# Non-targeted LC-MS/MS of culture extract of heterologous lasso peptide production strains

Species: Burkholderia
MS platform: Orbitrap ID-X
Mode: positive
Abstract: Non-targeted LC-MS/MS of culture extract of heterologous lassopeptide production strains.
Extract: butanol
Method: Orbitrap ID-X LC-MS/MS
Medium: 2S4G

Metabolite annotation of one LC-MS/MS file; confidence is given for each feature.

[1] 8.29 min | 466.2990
[81.070,16%] <C6H9+>; [95.086,15%] <C7H11+>; [121.101,17%] <C9H13+>; [126.022,100%] <C2H8NO3S+>; [135.117,23%] <C10H15+>; [149.133,19%] <C11H17+>; [177.128,13%] <C12H17O+>; [208.065,20%] <C7H14NO4S+>; [319.244,15%]; [323.275,26%] <C24H35+ (C2H9NO4S lost)>; [337.254,24%]; [341.286,29%]; [412.288,20%]; [466.303,38%] <precursor>
Result: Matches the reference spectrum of Taurolithocholic acid. Formula C26H45NO5S, ion [M+H-H2O]+, structure CC(CCC(=O)NCCS(=O)(=O)O)C1CCC2C3CCC4CC(O)CCC4(C)C3CCC12C.

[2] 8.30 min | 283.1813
[67.054,11%] <C5H7+>; [69.070,10%] <C5H9+>; [81.070,7%] <C6H9+>; [107.086,16%] <C8H11+ (C10H12N2O lost)>; [109.101,15%] <C8H13+ (C10H10N2O lost)>; [132.045,8%] <C8H6NO+ (C10H17N lost)>; [198.092,8%] <C13H12NO+ (C5H11N lost)>; [209.166,12%]; [210.092,12%] <C14H12NO+ (C4H11N lost)>; [211.100,19%] <C14H13NO+•>; [212.108,16%] <C14H14NO+ (C4H9N lost)>; [212.144,9%] <C15H18N+ (C3H5NO lost)>; [240.139,100%] <C16H18NO+ (C2H5N lost)>; [283.182,27%] <precursor>
Result: Tentative composition C18H23N2O+.

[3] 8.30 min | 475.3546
[69.034,14%] <C4H5O+>; [72.081,11%] <C4H10N+>; [84.081,14%] <C5H10N+>; [101.071,100%] <C4H9N2O+>; [114.054,12%] <C5H8NO2+>; [119.082,34%] <C4H11N2O2+>; [143.070,45%] <C7H11O3+>; [229.160,11%]; [295.243,11%] <C22H31+ (C6H16N2O4 lost)>; [321.259,30%]; [339.270,26%]; [396.292,29%]; [439.333,30%] <C28H43N2O2+ (2 H2O lost)>; [457.342,14%] <C28H45N2O3+ (H2O lost)>
Result: The ion is C28H47N2O4+.
